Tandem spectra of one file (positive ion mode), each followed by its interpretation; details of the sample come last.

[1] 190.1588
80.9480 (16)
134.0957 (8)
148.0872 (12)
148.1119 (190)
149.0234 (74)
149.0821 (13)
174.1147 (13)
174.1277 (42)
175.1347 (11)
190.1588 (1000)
Composition C13H20N+; not identified further. Elutes at 8.9 min.
Assigned peaks: 190.1588 C13H20N+ precursor; 174.1277 C12H16N+ (CH4 lost); 148.1119 C10H14N+ (C3H6 lost); 134.0957 C9H12N+ (C4H8 lost)

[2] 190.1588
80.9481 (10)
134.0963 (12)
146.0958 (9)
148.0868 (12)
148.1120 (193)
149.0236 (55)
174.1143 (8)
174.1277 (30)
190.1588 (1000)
Composition C13H20N+; not identified further. Elutes at 9.1 min.
Assigned peaks: 190.1588 C13H20N+ precursor; 174.1277 C12H16N+ (CH4 lost); 148.1120 C10H14N+ (C3H6 lost); 146.0958 C10H12N+ (C3H8 lost); 134.0963 C9H12N+ (C4H8 lost)

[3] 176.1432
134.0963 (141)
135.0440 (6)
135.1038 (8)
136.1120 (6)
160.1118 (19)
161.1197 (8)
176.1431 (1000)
Composition C12H18N+; not identified further. Elutes at 9.1 min.
Assigned peaks: 176.1431 C12H18N+ precursor; 160.1118 C11H14N+ (CH4 lost); 136.1120 C9H14N+ (C3H4 lost); 134.0963 C9H12N+ (C3H6 lost)

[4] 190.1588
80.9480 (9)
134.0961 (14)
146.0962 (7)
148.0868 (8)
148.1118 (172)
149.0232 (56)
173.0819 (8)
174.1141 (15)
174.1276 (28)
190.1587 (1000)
Composition C13H20N+; not identified further. Elutes at 9.2 min.
Assigned peaks: 190.1587 C13H20N+ precursor; 174.1276 C12H16N+ (CH4 lost); 148.1118 C10H14N+ (C3H6 lost); 146.0962 C10H12N+ (C3H8 lost); 134.0961 C9H12N+ (C4H8 lost)

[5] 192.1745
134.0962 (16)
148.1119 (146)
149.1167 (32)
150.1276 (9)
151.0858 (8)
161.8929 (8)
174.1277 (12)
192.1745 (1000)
Composition C13H22N+; not identified further. Elutes at 9.4 min.
Assigned peaks: 192.1745 C13H22N+ precursor; 150.1276 C10H16N+ (C3H6 lost); 148.1119 C10H14N+ (C3H8 lost); 134.0962 C9H12N+ (C4H10 lost)

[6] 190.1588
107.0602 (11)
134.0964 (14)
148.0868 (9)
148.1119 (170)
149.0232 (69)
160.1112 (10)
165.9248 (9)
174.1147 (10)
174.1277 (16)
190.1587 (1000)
Composition C13H20N+; not identified further. Elutes at 9.4 min.
Assigned peaks: 190.1587 C13H20N+ precursor; 174.1277 C12H16N+ (CH4 lost); 160.1112 C11H14N+ (C2H6 lost); 148.1119 C10H14N+ (C3H6 lost); 134.0964 C9H12N+ (C4H8 lost)

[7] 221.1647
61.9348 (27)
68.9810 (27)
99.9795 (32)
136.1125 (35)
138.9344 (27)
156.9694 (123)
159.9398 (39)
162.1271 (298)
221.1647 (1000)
Composition C13H21N2O+; not identified further. Elutes at 9.5 min.
Assigned peaks: 221.1647 C13H21N2O+ precursor; 162.1271 C11H16N+ (C2H5NO lost); 136.1125 C9H14N+ (C4H7NO lost)

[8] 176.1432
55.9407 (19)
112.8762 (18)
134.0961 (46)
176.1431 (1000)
Composition C12H18N+; not identified further. Elutes at 9.9 min.
Assigned peaks: 176.1431 C12H18N+ precursor; 134.0961 C9H12N+ (C3H6 lost)

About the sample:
MS platform: Q Exactive
Study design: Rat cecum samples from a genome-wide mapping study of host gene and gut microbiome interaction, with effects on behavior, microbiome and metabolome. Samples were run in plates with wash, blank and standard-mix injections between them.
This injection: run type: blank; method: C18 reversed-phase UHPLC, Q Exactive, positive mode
Study: SEED - Rat Cecum
Tags: SEED, CMI, rat, cecum
MassIVE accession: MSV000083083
